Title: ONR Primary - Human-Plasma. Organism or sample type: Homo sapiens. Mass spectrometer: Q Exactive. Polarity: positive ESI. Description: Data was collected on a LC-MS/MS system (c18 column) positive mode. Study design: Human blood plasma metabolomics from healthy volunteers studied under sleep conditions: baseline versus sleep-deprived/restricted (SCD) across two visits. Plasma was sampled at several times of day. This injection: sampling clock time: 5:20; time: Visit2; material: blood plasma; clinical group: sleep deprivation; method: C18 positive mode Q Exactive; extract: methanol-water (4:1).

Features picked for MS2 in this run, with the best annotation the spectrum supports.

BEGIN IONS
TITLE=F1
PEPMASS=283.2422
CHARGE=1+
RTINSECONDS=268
81.0704 7 C6H9+
95.0855 21 C7H11+
119.0857 7 C9H11+
121.1015 6 C9H13+
149.1328 6 C11H17+
173.1320 10 C13H17+
187.1487 11 C14H19+ (C7H12 lost)
201.1639 8 C15H21+ (C6H10 lost)
227.1787 6 C17H23+ (C4H8 lost)
283.2420 100 C21H31+ precursor
END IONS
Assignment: Tentative composition C21H31+. (p = 0.73).
Possible structures (probability): 18% C=CC1CCC2C3C(O)CC4CC(O)CCC4(C)C3CCC12C as [M+H-2H2O]+ | 7% C=C1CCC2=C(C1)CC(C)C1C2CCC2(C)C(=C)CCC12 as [M+H]+ | 5% C=CC1CCC2C3CCC4CC(O)CCC4(C)C3CC(O)C12C as [M+H-2H2O]+ | 3% Allylestrenol, C=CCC1(O)CCC2C3CCC4=CCCCC4C3CCC21C as [M+H-H2O]+ | 3% C=C1CCC2C3CC=C4CC(C)C=CC4(C)C3CCC12C as [M+H]+ | 64% not listed

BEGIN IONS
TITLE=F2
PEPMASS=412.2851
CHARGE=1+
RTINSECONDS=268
76.0396 60 C2H6NO2+
158.0812 35 C7H12NO3+
159.1168 22 C12H15+
199.1484 23 C15H19+
209.1327 52 C16H17+
213.1638 32 C16H21+
227.1434 35 C16H19O+
319.2422 60 C24H31+ (C2H7NO3 lost)
337.2527 100 C24H33O+ (C2H5NO2 lost)
412.2854 84 C26H38NO3+ precursor
END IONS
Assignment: Composition C26H38NO3+; not identified further. Class: Steroids and steroid derivatives. (p = 0.99)

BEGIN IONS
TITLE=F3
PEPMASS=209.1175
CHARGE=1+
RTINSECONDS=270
57.0704 10 C4H9+
81.0700 2 C6H9+
84.9597 20
121.0282 3 C7H5O2+ (C5H12O lost)
135.0442 21 C8H7O2+ (C4H10O lost)
139.0391 32 C7H7O3+ (C5H10 lost)
143.9967 4
149.0600 3 C9H9O2+ (C3H8O lost)
153.0548 56 C8H9O3+ (C4H8 lost)
209.1171 100 C12H17O3+ precursor
END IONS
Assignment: Composition C12H17O3+; not identified further. (p = 1.00)
